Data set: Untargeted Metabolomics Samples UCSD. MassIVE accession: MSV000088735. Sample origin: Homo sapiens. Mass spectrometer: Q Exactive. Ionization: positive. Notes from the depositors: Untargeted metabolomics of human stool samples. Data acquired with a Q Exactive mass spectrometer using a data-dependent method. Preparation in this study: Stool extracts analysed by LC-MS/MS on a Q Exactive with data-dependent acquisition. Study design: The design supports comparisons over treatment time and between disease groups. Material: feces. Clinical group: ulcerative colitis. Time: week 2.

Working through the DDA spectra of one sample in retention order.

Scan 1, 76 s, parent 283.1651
'283.1654' '1000' = C14H23N2O4+ precursor
'267.1708' '59'
'239.1492' '33'
'197.1290' '125' = C10H17N2O2+ (loss of C4H6O2)
'193.1705' '50' = C12H21N2+ (loss of C2H2O4)
'140.0711' '50' = C7H10NO2+
'136.0761' '63' = C8H10NO+
'133.0863' '49'
'111.0918' '98' = C6H11N2+
'111.0443' '30' = C6H7O2+
'89.0598' '60'
'87.0443' '61' = C4H7O2+
'84.0809' '64' = C5H10N+
'70.0654' '49' = C4H8N+
ID: Best ion formula, uncertain: C14H23N2O4+.

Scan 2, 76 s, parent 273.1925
'273.1923' '1000' = C12H25N4O3+ precursor
'256.1908' '394'
'200.1285' '190' = C10H18NO3+ (loss of C2H7N3)
'199.1447' '137' = C10H19N2O2+ (loss of C2H6N2O)
'196.1704' '118'
'194.1911' '87'
'189.1350' '160' = C7H17N4O2+ (loss of C5H8O)
'129.0662' '151' = C5H9N2O2+
'116.0708' '167' = C5H10NO2+
'115.0868' '360' = C5H11N2O+
'100.0758' '113' = C5H10NO+
'84.0810' '127' = C5H10N+
'72.0811' '228' = C4H10N+
'70.0655' '290' = C4H8N+
ID: Ion C12H25N4O3+, likely [M+H]+ of C12H24N4O3; structure open.

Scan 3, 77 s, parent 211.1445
'211.1444' '1000' = C11H19N2O2+ precursor
'195.1230' '31'
'194.1378' '33'
'194.0817' '24'
'194.0451' '33'
'193.1340' '194' = C11H17N2O+ (loss of H2O)
'193.0975' '22'
'166.0863' '27' = C9H12NO2+ (loss of C2H7N)
'165.1390' '28' = C10H17N2+ (loss of CH2O2)
'165.1024' '41' = C9H13N2O+ (loss of C2H6O)
'150.0549' '27'
'141.0380' '31'
'140.0346' '109'
'89.0598' '46'
ID: Ion formula C11H19N2O2+; adduct and structure open. Possibly formed in the source.

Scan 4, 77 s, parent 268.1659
'268.1661' '768' = C13H22N3O3+ precursor
'255.0611' '190'
'227.1391' '82' = C11H19N2O3+ (loss of C2H3N)
'227.0665' '76'
'226.1551' '392' = C11H20N3O2+ (loss of C2H2O)
'210.1319' '132'
'209.1287' '1000' = C11H17N2O2+ (loss of C2H5NO)
'176.0712' '86' = C10H10NO2+ (loss of C3H12N2O)
'164.1075' '81' = C10H14NO+
'129.1025' '93' = C6H13N2O+
'125.0714' '100' = C6H9N2O+
'105.0701' '223' = C8H9+
'84.0809' '183' = C5H10N+
'70.0655' '178' = C4H8N+
ID: Best ion formula, uncertain: C13H22N3O3+.

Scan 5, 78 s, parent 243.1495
'243.1493' '204' = C15H19N2O+ precursor
'226.0973' '32'
'144.1021' '43'
'129.1024' '35'
'123.0919' '188' = C7H11N2+
'122.0683' '89'
'121.0650' '1000' = C8H9O+
'93.0699' '44' = C7H9+
'86.0965' '65' = C5H12N+
'84.0809' '54' = C5H10N+
ID: Ion formula C15H19N2O+; adduct and structure open.

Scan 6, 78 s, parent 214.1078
'214.1079' '388' = C10H16NO4+ precursor
'197.1111' '194'
'197.1008' '175'
'196.0973' '1000' = C10H14NO3+ (loss of H2O)
'188.0382' '99'
'168.1020' '697' = C9H14NO2+ (loss of CH2O2)
'152.0342' '118' = C7H6NO3+ (loss of C3H10O)
'130.0501' '98' = C5H8NO3+ (loss of C5H8O)
'128.0709' '156' = C6H10NO2+ (loss of C4H6O2)
'116.0708' '166' = C5H10NO2+ (loss of C5H6O2)
'98.0601' '514' = C5H8NO+
'88.0757' '159' = C4H10NO+
'84.9597' '117'
'70.0654' '101' = C4H8N+
ID: Ion C10H16NO4+, likely [M+H]+ of C10H15NO4; structure open.
Possible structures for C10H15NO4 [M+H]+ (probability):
kainic acid, C=C(C)C1CNC(C(=O)O)C1CC(=O)O: 0.17
not listed: 0.83

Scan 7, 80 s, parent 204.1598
'204.1597' '107' = C10H22NO3+ precursor
'188.0710' '146'
'186.0918' '41'
'159.1573' '82'
'158.1541' '1000' = C9H20NO+ (loss of CH2O2)
'146.0603' '92'
'140.1437' '107' = C9H18N+ (loss of CH2O2 + H2O)
'136.0761' '51'
'123.1171' '35'
'81.0701' '85' = C6H9+
'67.0546' '34'
ID: Ion C10H22NO3+, likely [M+H]+ of C10H21NO3; structure open.
Possible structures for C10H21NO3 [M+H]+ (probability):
NC(CCCCCCCCO)C(=O)O (in silico): 0.16
2-amino-3-hydroxydecanoic acid, CCCCCCCC(O)C(N)C(=O)O: 0.05
not listed: 0.79

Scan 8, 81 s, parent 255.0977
'255.0977' '500' = C11H15N2O5+ precursor
'212.0920' '366' = C10H14NO4+ (loss of HNCO)
'209.0923' '185' = C10H13N2O3+ (loss of CH2O2)
'194.0818' '401' = C10H12NO3+ (loss of CH3NO2)
'191.0819' '1000' = C10H11N2O2+ (loss of CH2O2 + H2O)
'166.0865' '237' = C9H12NO2+ (loss of C2H3NO3)
'164.0707' '906' = C9H10NO2+ (loss of C2H5NO3)
'148.0760' '427' = C9H10NO+
'147.0920' '489' = C9H11N2+
'133.0863' '130'
'120.0811' '690' = C8H10N+
'116.0708' '422' = C5H10NO2+
'89.0599' '178' = C4H9O2+
'70.0655' '469' = C4H8N+
ID: Ion formula C11H15N2O5+; adduct and structure open.

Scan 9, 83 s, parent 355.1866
'355.1865' '1000' = C17H27N2O6+ precursor
'326.1690' '36'
'310.1844' '49'
'309.1809' '375' = C16H25N2O4+ (loss of CH2O2)
'263.1754' '45' = C15H23N2O2+ (loss of C2H4O4)
'225.1232' '49' = C11H17N2O3+
'221.0559' '64'
'196.1452' '32'
'143.0819' '39' = C6H11N2O2+
'116.0710' '119' = C5H10NO2+
'111.0443' '49' = C6H7O2+
'86.0966' '41' = C5H12N+
'84.0810' '71' = C5H10N+
'70.0655' '79' = C4H8N+
ID: Ion C17H27N2O6+, likely [M+H]+ of C17H26N2O6; structure open.

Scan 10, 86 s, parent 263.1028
'263.1028' '188' = C13H15N2O4+ precursor
'247.1079' '44'
'246.0763' '165' = C13H12NO4+ (loss of NH3)
'228.0656' '48' = C13H10NO3+ (loss of H2O + NH3)
'202.0867' '241' = C12H12NO2+ (loss of CH3NO2)
'182.0606' '51' = C12H8NO+ (loss of CH7NO3)
'160.0758' '65' = C10H10NO+
'130.0866' '142'
'121.0286' '43' = C7H5O2+
'111.9685' '41'
'86.0966' '76'
'84.0809' '44' = C5H10N+
'71.0688' '50'
'70.0655' '1000' = C4H8N+
ID: Best ion formula, uncertain: C13H15N2O4+.

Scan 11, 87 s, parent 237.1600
'237.1599' '1000' = C13H21N2O2+ precursor
'221.0923' '14'
'220.1331' '10' = C13H18NO2+ (loss of NH3)
'213.9227' '10'
'192.1388' '20' = C12H18NO+ (loss of CH3NO)
'178.0865' '16' = C10H12NO2+ (loss of C3H9N)
'174.1283' '10' = C12H16N+ (loss of CH5NO2)
'152.1265' '14'
'151.1232' '128' = C9H15N2+ (loss of C4H6O2)
'148.1122' '9' = C10H14N+ (loss of C3H7NO2)
'120.0810' '16' = C8H10N+
'89.0598' '18'
'87.0442' '27' = C4H7O2+
'84.0809' '12' = C5H10N+
ID: Best ion formula, uncertain: C13H21N2O2+.

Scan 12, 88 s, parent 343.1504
'308.1131' '595' = C15H18NO6+ (loss of H2O + NH3)
'290.1024' '273' = C15H16NO5+ (loss of 2 H2O + NH3)
'283.1288' '155' = C13H19N2O5+ (loss of C2H4O2)
'280.1182' '134' = C14H18NO5+ (loss of CH5NO2)
'267.1057' '134'
'266.1025' '1000' = C13H16NO5+ (loss of C2H7NO2)
'265.1183' '339' = C13H17N2O4+ (loss of C2H6O3)
'262.1076' '335' = C14H16NO4+ (loss of CH7NO3)
'240.1230' '131' = C12H18NO4+
'238.1075' '253' = C12H16NO4+
'220.0971' '337' = C12H14NO3+
'219.1129' '160' = C12H15N2O2+
'86.0966' '120' = C5H12N+
'70.0655' '189' = C4H8N+
ID: Ion formula C15H23N2O7+; adduct and structure open.

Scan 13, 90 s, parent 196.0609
'196.0608' '898' = C9H10NO4+ precursor
'179.0820' '213'
'178.0501' '320' = C9H8NO3+ (loss of H2O)
'167.0818' '457'
'154.0502' '820' = C7H8NO3+ (loss of C2H2O)
'153.1025' '254'
'151.0867' '317'
'150.0552' '552' = C8H8NO2+ (loss of CH2O2)
'136.0397' '1000' = C7H6NO2+ (loss of C2H4O2)
'133.0861' '259'
'122.0603' '243' = C7H8NO+ (loss of C2H2O3)
'89.0598' '686'
'83.0606' '358'
'73.0287' '207' = C3H5O2+
ID: Ion C9H10NO4+, likely [M+H]+ of C9H9NO4; structure open.

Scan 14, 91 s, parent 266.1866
'266.1864' '670' = C14H24N3O2+ precursor
'249.1798' '146'
'249.1599' '200' = C14H21N2O2+ (loss of NH3)
'248.1758' '764' = C14H22N3O+ (loss of H2O)
'232.1527' '159'
'231.1678' '176'
'231.1494' '1000' = C14H19N2O+ (loss of H2O + NH3)
'230.1654' '989' = C14H20N3+ (loss of 2 H2O)
'218.1654' '184' = C13H20N3+ (loss of CH4O2)
'213.1392' '250' = C14H17N2+ (loss of 2 H2O + NH3)
'203.1546' '343' = C13H19N2+ (loss of CH5NO2)
'201.1391' '141' = C13H17N2+ (loss of CH7NO2)
'120.0811' '760' = C8H10N+
'113.9639' '583'
ID: Best ion formula, uncertain: C14H24N3O2+.

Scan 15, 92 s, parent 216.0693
'216.0688' '70' = C9H14NO3S+ precursor
'170.1542' '90'
'170.0636' '167' = C8H12NOS+ (loss of CH2O2)
'169.0693' '72'
'168.0658' '1000' = C8H10NO3+ (loss of CH4S)
'140.0345' '70' = C6H6NO3+ (loss of C3H8S)
'131.0165' '240' = C5H7O2S+ (loss of C4H7NO)
'122.0603' '597' = C7H8NO+ (loss of C2H6O2S)
'114.0551' '77' = C5H8NO2+
'86.0601' '143' = C4H8NO+
'83.0129' '75' = C4H3O2+
'72.0811' '81' = C4H10N+
'70.0655' '85' = C4H8N+
'61.0111' '74' = C2H5S+
ID: Ion formula C9H14NO3S+; adduct and structure open. Class: Carboxylic acids and derivatives.

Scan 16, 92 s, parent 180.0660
'180.0658' '69' = C9H10NO3+ precursor
'153.0742' '40'
'152.0708' '480' = C8H10NO2+ (loss of CO)
'135.0637' '33'
'134.0604' '406' = C8H8NO+ (loss of CH2O2)
'121.0844' '63'
'121.0650' '43' = C8H9O+ (loss of CHNO2)
'120.0811' '730'
'111.9685' '93'
'109.0480' '72'
'108.0446' '1000' = C6H6NO+ (loss of C3H4O2)
'106.0653' '209' = C7H8N+ (loss of C2H2O3)
'80.0497' '47' = C5H6N+
'79.0545' '42' = C6H7+
ID: Ion formula C9H10NO3+; adduct and structure open.
Possible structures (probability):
2-[2-formyl-5-(hydroxymethyl)pyrrol-1-yl]propanoic acid, CC(C(=O)O)n1c(C=O)ccc1CO as [M+H-H2O]+ (in silico): 0.12
CC1C(=O)OCc2ccc(C=O)n21 as [M+H]+: 0.08
not listed: 0.80

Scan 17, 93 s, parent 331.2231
'331.2230' '753' = C16H31N2O5+ precursor
'268.1909' '222' = C15H26NO3+ (loss of CH5NO2)
'267.2070' '32'
'202.1444' '35' = C10H20NO3+
'184.1336' '35' = C10H18NO2+
'167.0707' '54'
'131.0900' '45'
'130.0866' '1000' = C6H12NO2+
'116.0709' '36' = C5H10NO2+
'86.0965' '71' = C5H12N+
'85.0843' '50'
'84.0809' '948' = C5H10N+
'72.0811' '38' = C4H10N+
'70.0655' '38' = C4H8N+
ID: Level 3: related to the [M+H]+ ion of Lys-C8:0, CCCCCCCC(=O)NC(CCCCN)C(=O)O, with +C2H2O2 (+58.0055 Da). Formula C16H30N2O5, [M+H]+. The formula is firmer than the structure.

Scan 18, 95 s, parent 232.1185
'208.9554' '71'
'188.0710' '709'
'158.9281' '37'
'148.0608' '222' = C5H10NO4+ (loss of C5H8O)
'146.0604' '313' = C9H8NO+ (loss of CH10O4)
'144.0812' '44'
'130.0503' '246' = C5H8NO3+
'102.0551' '1000' = C4H8NO2+
'86.0966' '52' = C5H12N+
'85.0649' '38'
'84.9599' '44'
'84.0446' '121' = C4H6NO+
'74.0603' '43' = C3H8NO+
'57.0704' '182' = C4H9+
ID: Ion C10H18NO5+, likely [M+H]+ of C10H17NO5; structure open.
Possible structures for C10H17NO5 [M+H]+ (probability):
CC(C)CC(=O)NC(CCC(=O)O)C(=O)O: 0.15
2-(2-methylbutanoylamino)pentanedioic acid, CCC(C)C(=O)NC(CCC(=O)O)C(=O)O: 0.04
not listed: 0.81

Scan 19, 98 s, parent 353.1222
'353.1223' '1000' = C16H18N4NaO4+ precursor
'187.0718' '63' = C7H11N2O4+
'166.0865' '127' = C9H12NO2+
'159.0767' '101' = C6H11N2O3+
'144.1021' '120' = C7H14NO2+
'141.0663' '95' = C6H9N2O2+
'136.0756' '32' = C8H10NO+
'120.0813' '154' = C8H10N+
'102.0551' '38' = C4H8NO2+
'91.8913' '37'
'86.0966' '52' = C5H12N+
'84.0808' '74' = C5H10N+
'84.0445' '31' = C4H6NO+
'70.0654' '63' = C4H8N+
ID: Ion formula C16H18N4NaO4+; adduct and structure open. Another ion of the same compound would help confirm this.

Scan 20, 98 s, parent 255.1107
'255.1105' '482' = C13H16N2NaO2+ precursor
'239.1488' '388'
'238.1075' '151' = C13H15N2NaO+•
'232.9297' '94'
'214.9182' '104'
'210.0529' '196' = C11H9NNaO2+ (loss of C2H7N)
'183.9124' '77'
'182.0582' '140' = C10H9NNaO+ (loss of C3H7NO)
'133.0861' '248'
'124.0372' '1000' = C4H7NNaO2+
'89.0598' '450'
'87.0442' '187' = C4H7O2+
'84.9599' '143'
'84.0810' '96' = C5H10N+
ID: Ion C13H16N2NaO2+, likely [M+Na]+ of C13H16N2O2; structure open.
Possible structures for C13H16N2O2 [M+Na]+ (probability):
2-(dimethylamino)-3-(1H-indol-3-yl)propanoic acid, CN(C)C(Cc1c[nH]c2ccccc12)C(=O)O: 0.44
2-(ethylamino)-3-(1H-indol-3-yl)propanoic acid, CCNC(Cc1c[nH]c2ccccc12)C(=O)O: 0.07
not listed: 0.49

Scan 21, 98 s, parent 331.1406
'313.1301' '204' = C16H17N4O3+ (loss of H2O)
'297.1071' '157'
'296.1031' '1000' = C16H14N3O3+ (loss of H2O + NH3)
'268.1082' '266' = C15H14N3O2+ (loss of CH5NO2)
'181.0612' '201' = C8H9N2O3+
'175.0869' '142' = C10H11N2O+
'158.0601' '86' = C10H8NO+
'157.0762' '634' = C10H9N2+
'146.0604' '133' = C9H8NO+
'130.0866' '62' = C6H12NO2+
'130.0655' '132' = C9H8N+
'86.0966' '63' = C5H12N+
'84.0810' '77' = C5H10N+
'84.0446' '207' = C4H6NO+
ID: Ion formula C16H19N4O4+; adduct and structure open.

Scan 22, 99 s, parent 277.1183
'277.1182' '737' = C14H17N2O4+ precursor
'259.1075' '150' = C14H15N2O3+ (loss of H2O)
'242.0816' '189' = C14H12NO3+ (loss of H2O + NH3)
'241.0974' '263' = C14H13N2O2+ (loss of 2 H2O)
'231.1131' '247' = C13H15N2O2+ (loss of CH2O2)
'195.0922' '135' = C13H11N2+ (loss of CH6O4)
'188.0715' '204' = C11H10NO2+ (loss of C3H7NO2)
'187.0950' '150'
'186.0918' '1000' = C12H12NO+ (loss of C2H5NO3)
'168.0811' '245' = C12H10N+
'158.0966' '152' = C11H12N+
'146.0603' '132' = C9H8NO+
'120.0810' '105' = C8H10N+
'111.0444' '326' = C6H7O2+
ID: Ion C14H17N2O4+, likely [M+H]+ of C14H16N2O4; structure open.
Possible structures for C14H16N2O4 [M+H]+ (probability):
O=C(O)C1Cc2c([nH]c3ccccc23)C(C(O)CO)N1: 0.44
O=C(O)C1Cc2c([nH]c3ccccc23)C(CO)(CO)N1: 0.11
2-amino-4-formyl-4-hydroxy-5-(1H-indol-3-yl)pentanoic acid, NC(CC(O)(C=O)Cc1c[nH]c2ccccc12)C(=O)O: 0.06
not listed: 0.39

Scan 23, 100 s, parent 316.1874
'227.1757' '46' = C12H23N2O2+ (loss of C2H3NO3)
'201.1240' '82' = C9H17N2O3+
'199.1811' '117' = C11H23N2O+
'174.1321' '48'
'173.1288' '525' = C8H17N2O2+
'157.1336' '64' = C8H17N2O+
'134.0816' '31'
'117.0742' '48'
'116.0709' '1000' = C5H10NO2+
'87.0554' '33'
'86.0966' '513' = C5H12N+
'84.0810' '37'
'70.0655' '147' = C4H8N+
'60.0449' '37'
ID: Ion formula C14H26N3O5+; adduct and structure open.

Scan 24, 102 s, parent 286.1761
'200.1284' '39'
'171.1130' '54'
'144.1217' '39'
'144.1018' '35'
'143.1182' '427' = C7H15N2O+
'142.1230' '88'
'117.0742' '57'
'116.0709' '1000' = C5H10NO2+
'86.0966' '151' = C5H12N+
'75.0556' '54'
'70.0655' '182' = C4H8N+
ID: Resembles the [M+H]+ spectrum of H-Ile-Pro-OH (CCC(C)C(N)C(=O)N1CCCC1C(=O)O, m/z 229.1547); the precursor differs by +C2H3NO. So [M+H]+ of C13H23N3O4. The link is tentative.

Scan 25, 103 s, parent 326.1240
'326.1234' '79' = C15H20NO7+ precursor
'308.1132' '69' = C15H18NO6+ (loss of H2O)
'291.1058' '80'
'290.1025' '465' = C15H16NO5+ (loss of 2 H2O)
'279.1346' '66'
'272.0921' '74' = C15H14NO4+ (loss of 3 H2O)
'237.0953' '125'
'236.0919' '1000' = C12H14NO4+ (loss of C3H6O3)
'190.0868' '90' = C11H12NO2+
'132.0659' '309' = C5H10NO3+
'86.0602' '152' = C4H8NO+
'84.0809' '69' = C5H10N+
'70.0655' '71' = C4H8N+
'55.0184' '75' = C3H3O+
ID: Ion formula C15H20NO7+; adduct and structure open.
Possible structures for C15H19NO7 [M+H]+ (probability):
O=C(O)C(Cc1ccccc1)N=CC1(O)OCC(O)C(O)C1O: 0.15
O=C(O)CCCC(NC(Cc1ccc(O)cc1)C(=O)O)C(=O)O: 0.03
not listed: 0.82

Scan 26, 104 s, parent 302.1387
'302.1386' '1000' = C17H20NO4+ precursor
'256.1335' '238' = C16H18NO2+ (loss of CH2O2)
'173.1288' '90'
'172.0760' '319' = C11H10NO+
'158.1178' '68'
'144.1024' '298' = C7H14NO2+
'130.0867' '251' = C6H12NO2+
'121.0650' '95' = C8H9O+
'116.0709' '101' = C5H10NO2+
'86.0966' '219' = C5H12N+
'85.0650' '145' = C5H9O+
'84.0810' '331' = C5H10N+
'72.0811' '79' = C4H10N+
'70.0654' '195' = C4H8N+
ID: Ion C17H20NO4+, likely [M+H]+ of C17H19NO4; structure open.

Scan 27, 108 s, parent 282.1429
'282.1426' '1000' = C11H21N3NaO4+ precursor
'265.1663' '42'
'265.1165' '35' = C11H18N2NaO4+ (loss of NH3)
'238.1073' '21'
'199.1195' '53'
'181.1087' '57'
'154.0980' '15' = C7H12N3O+
'136.0873' '49' = C7H10N3+
'134.0969' '20' = C9H12N+
'133.0862' '16' = C6H13O3+
'89.0598' '18' = C4H9O2+
'86.0601' '66' = C4H8NO+
'84.0810' '19' = C5H10N+
'70.0655' '15' = C4H8N+
ID: Ion C11H21N3NaO4+, likely [M+Na]+ of C11H21N3O4; structure open. Another ion of the same compound would help confirm this.

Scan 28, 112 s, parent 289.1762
'289.1758' '37' = C13H25N2O5+ precursor
'248.9004' '31'
'142.1593' '140' = C9H20N+
'131.0899' '61'
'130.0866' '1000' = C6H12NO2+
'90.9767' '41'
'86.0966' '43' = C5H12N+
'84.0809' '152' = C5H10N+
'72.0811' '37'
ID: Ion C13H25N2O5+, likely [M+H]+ of C13H24N2O5; structure open.

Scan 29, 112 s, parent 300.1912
'283.1756' '48'
'185.1290' '104' = C9H17N2O2+
'158.1177' '176' = C8H16NO2+
'157.1337' '351' = C8H17N2O+
'137.1077' '50' = C8H13N2+
'133.0862' '99'
'117.0743' '78'
'116.0708' '1000' = C5H10NO2+
'98.0602' '37'
'89.0598' '161'
'86.0966' '353' = C5H12N+
'84.0809' '85' = C5H10N+
'72.0810' '43' = C4H10N+
'70.0655' '200' = C4H8N+
ID: Ion C14H26N3O4+, likely [M+H]+ of C14H25N3O4; structure open.
Possible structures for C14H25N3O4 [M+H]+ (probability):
Ala-Ile-Pro, CCC(C)C(NC(=O)C(C)N)C(=O)N1CCCC1C(=O)O: 0.50
Ala-Leu-Pro, CC(C)CC(NC(=O)C(C)N)C(=O)N1CCCC1C(=O)O: 0.04
Leu-Ala-Pro, CC(C)CC(N)C(=O)NC(C)C(=O)N1CCCC1C(=O)O: 0.03
not listed: 0.43

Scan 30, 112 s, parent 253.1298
'253.1298' '902' = C11H17N4O3+ precursor
'236.1034' '419' = C11H14N3O3+ (loss of NH3)
'236.0918' '358'
'235.1442' '159'
'218.0927' '272' = C11H12N3O2+ (loss of H2O + NH3)
'194.0818' '1000' = C10H12NO3+ (loss of CH5N3)
'193.1339' '151'
'177.0663' '332' = C9H9N2O2+ (loss of C2H8N2O)
'148.1123' '136' = C10H14N+
'127.0393' '256' = C6H7O3+
'121.0651' '478' = C8H9O+
'107.0491' '143' = C7H7O+
'87.0442' '345' = C4H7O2+
'84.0809' '228' = C5H10N+
ID: Best ion formula, uncertain: C11H17N4O3+.

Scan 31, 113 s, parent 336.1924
'336.1921' '99' = C17H26N3O4+ precursor
'254.0846' '62'
'247.1443' '152' = C14H19N2O2+ (loss of C3H7NO2)
'237.1235' '201' = C12H17N2O3+ (loss of C5H9NO)
'220.1526' '79'
'219.1493' '523' = C13H19N2O+
'121.0845' '85'
'120.0811' '1000' = C8H10N+
'116.0708' '52' = C5H10NO2+
'86.0966' '82' = C5H12N+
'84.0809' '142' = C5H10N+
'72.0811' '667' = C4H10N+
'70.0655' '74' = C4H8N+
'55.0548' '50' = C4H7+
ID: Ion C17H26N3O4+, likely [M+H]+ of C17H25N3O4; structure open.
Possible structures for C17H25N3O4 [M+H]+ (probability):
Phe-Val-Ala, CC(NC(=O)C(NC(=O)C(N)Cc1ccccc1)C(C)C)C(=O)O: 0.45
Phe-Ala-Val, CC(NC(=O)C(N)Cc1ccccc1)C(=O)NC(C(=O)O)C(C)C: 0.08
not listed: 0.47

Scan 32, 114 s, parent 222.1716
'222.1714' '478' = C11H20N5+ precursor
'205.1451' '91' = C11H17N4+ (loss of NH3)
'164.1265' '103'
'163.1230' '1000' = C10H15N2+ (loss of CH5N3)
ID: Ion C11H20N5+, likely [M+H]+ of C11H19N5; structure open.

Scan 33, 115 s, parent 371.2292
'371.2324' '150' = C17H31N4O5+ precursor
'258.1445' '65' = C11H20N3O4+
'240.1345' '256' = C11H18N3O3+
'222.1239' '139' = C11H16N3O2+
'136.0762' '121' = C8H10NO+
'130.1060' '89'
'130.0866' '90' = C6H12NO2+
'129.1025' '1000' = C6H13N2O+
'110.0714' '55' = C5H8N3+
'86.0966' '294' = C5H12N+
'84.0809' '516' = C5H10N+
'84.0445' '109' = C4H6NO+
'72.0811' '152' = C4H10N+
'70.0655' '185' = C4H8N+
ID: Ion formula C17H31N4O5+; adduct and structure open.
Possible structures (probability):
Glu-Lys-Leu, CC(C)CC(NC(=O)C(CCCCN)NC(=O)C(N)CCC(=O)O)C(=O)O as [M+H-H2O]+: 0.06
CC(C)CC(NC(=O)C(CCCCN)NC(=O)C1CCC(=O)N1)C(=O)O as [M+H]+ (in silico): 0.04
Glu-Lys-Ile, CCC(C)C(NC(=O)C(CCCCN)NC(=O)C(N)CCC(=O)O)C(=O)O as [M+H-H2O]+: 0.04
not listed: 0.86
